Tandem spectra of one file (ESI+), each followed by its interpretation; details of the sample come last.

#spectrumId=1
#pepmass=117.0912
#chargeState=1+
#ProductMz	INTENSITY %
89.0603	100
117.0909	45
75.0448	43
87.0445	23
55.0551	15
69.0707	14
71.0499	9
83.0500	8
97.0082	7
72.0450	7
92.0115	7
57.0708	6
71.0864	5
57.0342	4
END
C6H13O2+; most likely C6H12O2 as [M+H]+. No structure assigned. Class: Fatty Acyls. Estimated probability 0.99. RT = 970 s.
Structure candidates for C6H12O2 [M+H]+, most likely first: hexanoate, CCCCCC(=O)O: 0.57; 4-Methylvaleric acid, CC(C)CCC(=O)O: 0.10; 2-Methylvaleric Acid, CCCC(C)C(=O)O: 0.05; CCC(C)CC(=O)O: 0.04; other: 0.24
Peaks: 117.0909 C6H13O2+ precursor; 89.0603 C4H9O2+; 87.0445 C4H7O2+; 83.0500 C5H7O+; 75.0448 C3H7O2+; 71.0864 C5H11+; 71.0499 C4H7O+; 69.0707 C5H9+; 57.0708 C4H9+; 55.0551 C4H7+

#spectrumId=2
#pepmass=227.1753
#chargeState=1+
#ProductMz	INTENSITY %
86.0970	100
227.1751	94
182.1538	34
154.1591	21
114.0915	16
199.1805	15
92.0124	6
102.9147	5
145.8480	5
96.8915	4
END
C12H23N2O2+; most likely C12H22N2O2 as [M+H]+. No structure assigned. Class: Carboxylic acids and derivatives. Estimated probability 0.97. RT = 899 s.
Structure candidates for C12H22N2O2 [M+H]+, most likely first: Cyclo(L-leucyl-leucyl), CC(C)CC1NC(=O)C(CC(C)C)NC1=O: 0.51; Cyclo-(Leu-Ile), CCC(C)C1N=C(O)C(CC(C)C)N=C1O: 0.04; other: 0.45
Peaks: 227.1751 C12H23N2O2+ precursor; 199.1805 C11H23N2O+; 182.1538 C11H20NO+; 154.1591 C10H20N+; 114.0915 C6H12NO+; 86.0970 C5H12N+

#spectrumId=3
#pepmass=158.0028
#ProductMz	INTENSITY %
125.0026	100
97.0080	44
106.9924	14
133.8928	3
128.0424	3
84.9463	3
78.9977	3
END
No confident match or formula. RT = 870 s

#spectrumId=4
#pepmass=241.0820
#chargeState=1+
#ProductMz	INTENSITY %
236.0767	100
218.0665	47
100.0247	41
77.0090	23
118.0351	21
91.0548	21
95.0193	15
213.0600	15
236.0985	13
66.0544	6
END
Unknown. RT = 795 s

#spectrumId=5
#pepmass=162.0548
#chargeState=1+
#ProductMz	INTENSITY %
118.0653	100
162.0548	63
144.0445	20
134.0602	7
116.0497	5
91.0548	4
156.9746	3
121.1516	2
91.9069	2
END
Indole-3-carboxylic acid, C9H7NO2, [M+H]+, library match (level 2). SMILES O=C(O)c1c[nH]c2ccccc12. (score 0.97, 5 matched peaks). RT = 728 s.
Peaks: 162.0548 C9H8NO2+ precursor; 144.0445 C9H6NO+; 134.0602 C8H8NO+; 118.0653 C8H8N+; 116.0497 C8H6N+; 91.0548 C7H7+

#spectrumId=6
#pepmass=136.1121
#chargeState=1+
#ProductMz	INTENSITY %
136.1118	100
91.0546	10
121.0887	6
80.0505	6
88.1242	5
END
Ion formula C9H14N+; adduct and structure open. Estimated probability 1.00. RT = 1123 s.
Peaks: 136.1118 C9H14N+ precursor; 121.0887 C8H11N+•; 91.0546 C7H7+; 80.0505 C5H6N+

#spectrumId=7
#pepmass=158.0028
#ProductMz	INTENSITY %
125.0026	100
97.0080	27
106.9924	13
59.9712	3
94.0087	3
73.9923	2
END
No annotation. RT = 986 s

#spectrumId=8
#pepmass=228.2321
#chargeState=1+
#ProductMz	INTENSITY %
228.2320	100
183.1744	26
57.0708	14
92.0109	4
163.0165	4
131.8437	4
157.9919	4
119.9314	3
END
Ion formula C14H30NO+; adduct and structure open. Estimated probability 0.99. RT = 1125 s.
Peaks: 228.2320 C14H30NO+ precursor; 183.1744 C12H23O+; 57.0708 C4H9+

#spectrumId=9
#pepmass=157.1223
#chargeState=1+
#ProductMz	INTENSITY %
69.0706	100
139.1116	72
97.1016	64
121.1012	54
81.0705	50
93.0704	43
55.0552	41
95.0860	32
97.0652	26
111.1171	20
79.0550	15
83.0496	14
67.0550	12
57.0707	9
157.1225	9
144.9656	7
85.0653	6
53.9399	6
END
C9H17O2+; most likely C9H16O2 as [M+H]+. No structure assigned. Estimated probability 0.97. RT = 820 s.
Structure candidates for C9H16O2 [M+H]+, most likely first: Delta-nonalactone, CCCCC1CCCC(=O)O1: 0.09; -Nonanolactone, CCCCCC1CCC(=O)O1: 0.05; 3-Methyl-4-octanolide, CCCCC1OC(=O)CC1C: 0.04; other: 0.82
Peaks: 157.1225 C9H17O2+ precursor; 139.1116 C9H15O+; 121.1012 C9H13+; 111.1171 C8H15+; 97.1016 C7H13+; 97.0652 C6H9O+; 95.0860 C7H11+; 93.0704 C7H9+; 85.0653 C5H9O+; 83.0496 C5H7O+; 81.0705 C6H9+; 79.0550 C6H7+; 69.0706 C5H9+; 67.0550 C5H7+; 57.0707 C4H9+; 55.0552 C4H7+

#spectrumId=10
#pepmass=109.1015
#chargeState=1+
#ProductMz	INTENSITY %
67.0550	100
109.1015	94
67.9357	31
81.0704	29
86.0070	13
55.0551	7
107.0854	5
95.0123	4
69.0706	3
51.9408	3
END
Ion formula C8H13+; adduct and structure open. Estimated probability 1.00. RT = 893 s.
Peaks: 109.1015 C8H13+ precursor; 81.0704 C6H9+; 67.0550 C5H7+; 55.0551 C4H7+

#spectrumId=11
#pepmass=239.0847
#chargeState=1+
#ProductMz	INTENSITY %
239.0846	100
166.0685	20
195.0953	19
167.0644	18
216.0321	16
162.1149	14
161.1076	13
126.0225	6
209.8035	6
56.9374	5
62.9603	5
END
Ion formula C11H15N2O2S+; adduct and structure open. Estimated probability 0.96. RT = 712 s.
Peaks: 239.0846 C11H15N2O2S+ precursor; 195.0953 C10H15N2S+; 167.0644 C8H11N2S+; 166.0685 C9H12NS+; 162.1149 C10H14N2+•; 161.1076 C10H13N2+

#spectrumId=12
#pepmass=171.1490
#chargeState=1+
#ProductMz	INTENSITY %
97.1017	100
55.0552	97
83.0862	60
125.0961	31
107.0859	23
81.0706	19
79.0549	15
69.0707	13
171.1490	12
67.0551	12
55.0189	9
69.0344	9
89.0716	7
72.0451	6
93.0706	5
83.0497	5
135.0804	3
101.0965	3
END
Ion formula C9H19N2O+; adduct and structure open. Estimated probability 0.99. RT = 788 s.
Peaks: 171.1490 C9H19N2O+ precursor; 125.0961 C8H13O+; 107.0859 C8H11+; 97.1017 C7H13+; 93.0706 C7H9+; 89.0716 C3H9N2O+; 83.0862 C6H11+; 83.0497 C5H7O+; 81.0706 C6H9+; 79.0549 C6H7+; 72.0451 C3H6NO+; 69.0707 C5H9+; 69.0344 C4H5O+; 67.0551 C5H7+; 55.0552 C4H7+; 55.0189 C3H3O+

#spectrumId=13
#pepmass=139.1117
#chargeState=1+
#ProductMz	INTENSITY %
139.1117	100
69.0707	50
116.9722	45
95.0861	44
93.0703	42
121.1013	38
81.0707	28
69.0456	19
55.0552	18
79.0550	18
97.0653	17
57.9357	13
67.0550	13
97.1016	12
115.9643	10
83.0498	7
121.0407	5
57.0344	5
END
Ion formula C9H15O+; adduct and structure open. Estimated probability 1.00. RT = 943 s.
Structure candidates, most likely first: Trans,cis-2,6-Nonadienal, CCC=CCCC=CC=O as [M+H]+: 0.09; 4-Hydroxynonenal, CCCCCC(O)C=CC=O as [M+H-H2O]+: 0.05; 2-prop-2-enylcyclohexan-1-one, C=CCC1CCCCC1=O as [M+H]+: 0.03; other: 0.83
Peaks: 139.1117 C9H15O+ precursor; 121.1013 C9H13+; 97.1016 C7H13+; 97.0653 C6H9O+; 95.0861 C7H11+; 93.0703 C7H9+; 83.0498 C5H7O+; 81.0707 C6H9+; 79.0550 C6H7+; 69.0707 C5H9+; 67.0550 C5H7+; 57.0344 C3H5O+; 55.0552 C4H7+

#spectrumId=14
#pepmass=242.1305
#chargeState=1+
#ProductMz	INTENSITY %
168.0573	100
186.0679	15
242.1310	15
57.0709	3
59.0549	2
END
threo-Dihydrobupropion, CC(NC(C)(C)C)C(O)c1cccc(Cl)c1; C13H20ClNO, [M+H]+. No standard was run. Estimated probability 0.97. RT = 808 s.
Structure candidates for C13H20ClNO [M+H]+, most likely first: threo-Dihydrobupropion, CC(NC(C)(C)C)C(O)c1cccc(Cl)c1: 0.97; other: 0.03
Peaks: 242.1310 C13H21ClNO+ precursor; 186.0679 C9H13ClNO+; 168.0573 C9H11ClN+

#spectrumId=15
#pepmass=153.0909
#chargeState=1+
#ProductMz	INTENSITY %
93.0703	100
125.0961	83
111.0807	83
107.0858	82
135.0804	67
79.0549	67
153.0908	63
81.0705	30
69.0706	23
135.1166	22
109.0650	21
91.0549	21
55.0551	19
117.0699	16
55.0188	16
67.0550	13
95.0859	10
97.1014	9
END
Ion formula C9H13O2+; adduct and structure open. Estimated probability 1.00. RT = 785 s.
Peaks: 153.0908 C9H13O2+ precursor; 135.0804 C9H11O+; 125.0961 C8H13O+; 117.0699 C9H9+; 111.0807 C7H11O+; 109.0650 C7H9O+; 107.0858 C8H11+; 97.1014 C7H13+; 95.0859 C7H11+; 93.0703 C7H9+; 91.0549 C7H7+; 81.0705 C6H9+; 79.0549 C6H7+; 69.0706 C5H9+; 67.0550 C5H7+; 55.0551 C4H7+; 55.0188 C3H3O+

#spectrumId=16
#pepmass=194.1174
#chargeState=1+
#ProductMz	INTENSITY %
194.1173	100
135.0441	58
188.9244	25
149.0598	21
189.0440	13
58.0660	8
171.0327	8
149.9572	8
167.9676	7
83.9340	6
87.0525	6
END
Ion formula C11H16NO2+; adduct and structure open. Estimated probability 0.99. RT = 1098 s.
Structure candidates for C11H15NO2 [M+H]+, most likely first: 3,4-Methylenedioxy-N-methylamphetamine (MDMA), CNC(C)Cc1ccc2c(c1)OCO2: 0.41; 1,3-Benzodioxolylbutanamine, CCC(N)Cc1ccc2c(c1)OCO2: 0.07; Lobivine, CN(C)CCc1ccc2c(c1)OCO2: 0.06; 3,4-Methylenedioxyphentermine, CC(C)(N)Cc1ccc2c(c1)OCO2: 0.04; other: 0.42
Peaks: 194.1173 C11H16NO2+ precursor; 149.0598 C9H9O2+; 135.0441 C8H7O2+; 58.0660 C3H8N+

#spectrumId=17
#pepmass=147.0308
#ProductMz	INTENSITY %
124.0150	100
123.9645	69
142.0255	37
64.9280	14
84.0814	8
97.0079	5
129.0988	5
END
No confident match or formula. RT = 708 s

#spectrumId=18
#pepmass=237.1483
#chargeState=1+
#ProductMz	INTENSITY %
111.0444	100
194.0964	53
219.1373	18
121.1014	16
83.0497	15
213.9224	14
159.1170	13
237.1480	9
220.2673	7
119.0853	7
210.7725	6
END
Ion formula C14H21O3+; adduct and structure open. Estimated probability 0.98. RT = 1102 s.
Structure candidates for C14H20O3 [M+H]+, most likely first: CC(=O)CCCC(C)=CC1CC(C)=CC(=O)O1: 0.07; (4-hydroxyphenyl) octanoate, CCCCCCCC(=O)Oc1ccc(O)cc1: 0.06; other: 0.87
Peaks: 237.1480 C14H21O3+ precursor; 159.1170 C12H15+; 121.1014 C9H13+; 119.0853 C9H11+; 111.0444 C6H7O2+; 83.0497 C5H7O+

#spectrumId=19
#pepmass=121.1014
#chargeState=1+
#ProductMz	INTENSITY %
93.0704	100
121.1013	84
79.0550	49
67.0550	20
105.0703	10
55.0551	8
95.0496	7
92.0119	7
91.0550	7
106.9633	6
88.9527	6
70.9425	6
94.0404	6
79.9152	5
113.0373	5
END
Ion formula C9H13+; adduct and structure open. Estimated probability 1.00. RT = 945 s.
Peaks: 121.1013 C9H13+ precursor; 105.0703 C8H9+; 93.0704 C7H9+; 91.0550 C7H7+; 79.0550 C6H7+; 67.0550 C5H7+; 55.0551 C4H7+

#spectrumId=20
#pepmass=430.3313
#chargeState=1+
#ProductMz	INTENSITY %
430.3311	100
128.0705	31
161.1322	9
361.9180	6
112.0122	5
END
Ion formula C27H44NO3+; adduct and structure open. Estimated probability 0.95. RT = 984 s.
Peaks: 430.3311 C27H44NO3+ precursor; 161.1322 C12H17+; 128.0705 C6H10NO2+

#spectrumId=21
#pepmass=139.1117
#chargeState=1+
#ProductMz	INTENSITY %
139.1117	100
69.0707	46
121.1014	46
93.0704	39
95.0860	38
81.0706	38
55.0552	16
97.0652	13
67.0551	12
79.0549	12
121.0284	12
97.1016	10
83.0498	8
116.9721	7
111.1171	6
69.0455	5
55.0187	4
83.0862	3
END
Ion formula C9H15O+; adduct and structure open. Estimated probability 1.00. RT = 820 s.
Peaks: 139.1117 C9H15O+ precursor; 121.1014 C9H13+; 111.1171 C8H15+; 97.1016 C7H13+; 97.0652 C6H9O+; 95.0860 C7H11+; 93.0704 C7H9+; 83.0862 C6H11+; 83.0498 C5H7O+; 81.0706 C6H9+; 79.0549 C6H7+; 69.0707 C5H9+; 67.0551 C5H7+; 55.0552 C4H7+; 55.0187 C3H3O+

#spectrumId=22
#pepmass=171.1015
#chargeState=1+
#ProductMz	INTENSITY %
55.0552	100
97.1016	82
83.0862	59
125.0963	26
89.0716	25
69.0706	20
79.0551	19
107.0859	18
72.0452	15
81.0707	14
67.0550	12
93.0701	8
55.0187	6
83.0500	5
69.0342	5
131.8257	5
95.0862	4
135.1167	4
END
Ion formula C9H15O3+; adduct and structure open. Class: Lactones. Estimated probability 1.00. RT = 783 s.
Peaks: 125.0963 C8H13O+; 107.0859 C8H11+; 97.1016 C7H13+; 95.0862 C7H11+; 93.0701 C7H9+; 83.0862 C6H11+; 83.0500 C5H7O+; 81.0707 C6H9+; 79.0551 C6H7+; 69.0706 C5H9+; 69.0342 C4H5O+; 67.0550 C5H7+; 55.0552 C4H7+; 55.0187 C3H3O+

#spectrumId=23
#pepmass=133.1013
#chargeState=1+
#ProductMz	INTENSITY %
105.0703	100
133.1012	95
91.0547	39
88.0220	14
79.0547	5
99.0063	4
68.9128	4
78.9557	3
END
Ion formula C10H13+; adduct and structure open. Estimated probability 1.00. RT = 1044 s.
Peaks: 133.1012 C10H13+ precursor; 105.0703 C8H9+; 91.0547 C7H7+; 79.0547 C6H7+

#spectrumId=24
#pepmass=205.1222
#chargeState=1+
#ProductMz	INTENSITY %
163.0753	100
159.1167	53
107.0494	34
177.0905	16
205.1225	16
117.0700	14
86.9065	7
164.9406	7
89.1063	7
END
2-Hydroxyibuprofen, CC(C(=O)O)c1ccc(CC(C)(C)O)cc1; C13H18O3, [M+H-H2O]+. No standard was run. Estimated probability 0.92. RT = 954 s.
Structure candidates for C13H18O3 [M+H-H2O]+, most likely first: 2-Hydroxyibuprofen, CC(C(=O)O)c1ccc(CC(C)(C)O)cc1: 0.92; 1-Hydroxyibuprofen, CC(C(=O)O)c1ccc(C(O)C(C)C)cc1: 0.03; other: 0.05
Peaks: 205.1225 C13H17O2+ precursor; 163.0753 C10H11O2+; 159.1167 C12H15+; 117.0700 C9H9+; 107.0494 C7H7O+

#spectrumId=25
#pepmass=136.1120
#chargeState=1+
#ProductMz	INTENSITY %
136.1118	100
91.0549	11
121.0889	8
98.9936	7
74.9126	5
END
Ion formula C9H14N+; adduct and structure open. Estimated probability 1.00. RT = 1057 s.
Peaks: 136.1118 C9H14N+ precursor; 121.0889 C8H11N+•; 91.0549 C7H7+

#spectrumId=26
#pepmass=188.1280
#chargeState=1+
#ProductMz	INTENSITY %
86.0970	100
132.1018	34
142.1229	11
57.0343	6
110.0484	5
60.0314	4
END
C9H18NO3+; most likely C9H17NO3 as [M+H]+. No structure assigned. Estimated probability 0.98. RT = 714 s.
Structure candidates for C9H17NO3 [M+H]+, most likely first: 4-methyl-2-(propanoylamino)pentanoic acid, CCC(=O)NC(CC(C)C)C(=O)O: 0.22; other: 0.78
Peaks: 142.1229 C8H16NO+; 132.1018 C6H14NO2+; 86.0970 C5H12N+; 57.0343 C3H5O+

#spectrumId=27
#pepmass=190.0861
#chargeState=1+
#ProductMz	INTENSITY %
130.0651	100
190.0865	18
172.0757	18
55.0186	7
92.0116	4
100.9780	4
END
C11H12NO2+; most likely C11H11NO2 as [M+H]+. No structure assigned. Class: Indoles and derivatives. Estimated probability 0.98. RT = 973 s.
Structure candidates for C11H11NO2 [M+H]+, most likely first: Indole-3-propionic acid, O=C(O)CCc1c[nH]c2ccccc12: 0.44; other: 0.56
Peaks: 190.0865 C11H12NO2+ precursor; 172.0757 C11H10NO+; 130.0651 C9H8N+; 55.0186 C3H3O+

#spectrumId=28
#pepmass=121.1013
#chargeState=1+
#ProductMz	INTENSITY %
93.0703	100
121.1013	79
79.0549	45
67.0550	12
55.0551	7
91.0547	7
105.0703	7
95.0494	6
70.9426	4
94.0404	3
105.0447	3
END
Ion formula C9H13+; adduct and structure open. Estimated probability 1.00. RT = 821 s.
Peaks: 121.1013 C9H13+ precursor; 105.0703 C8H9+; 93.0703 C7H9+; 91.0547 C7H7+; 79.0549 C6H7+; 67.0550 C5H7+; 55.0551 C4H7+

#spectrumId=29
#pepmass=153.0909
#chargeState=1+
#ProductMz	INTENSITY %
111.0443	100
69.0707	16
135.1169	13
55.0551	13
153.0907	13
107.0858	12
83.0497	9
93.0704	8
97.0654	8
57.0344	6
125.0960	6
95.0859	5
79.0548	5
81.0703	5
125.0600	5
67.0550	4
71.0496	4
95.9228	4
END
Ion formula C9H13O2+; adduct and structure open. Estimated probability 1.00. RT = 880 s.
Peaks: 153.0907 C9H13O2+ precursor; 125.0960 C8H13O+; 125.0600 C7H9O2+; 111.0443 C6H7O2+; 107.0858 C8H11+; 97.0654 C6H9O+; 95.0859 C7H11+; 93.0704 C7H9+; 83.0497 C5H7O+; 81.0703 C6H9+; 79.0548 C6H7+; 69.0707 C5H9+; 57.0344 C3H5O+; 55.0551 C4H7+

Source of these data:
Mass spectrometer: Q Exactive
Study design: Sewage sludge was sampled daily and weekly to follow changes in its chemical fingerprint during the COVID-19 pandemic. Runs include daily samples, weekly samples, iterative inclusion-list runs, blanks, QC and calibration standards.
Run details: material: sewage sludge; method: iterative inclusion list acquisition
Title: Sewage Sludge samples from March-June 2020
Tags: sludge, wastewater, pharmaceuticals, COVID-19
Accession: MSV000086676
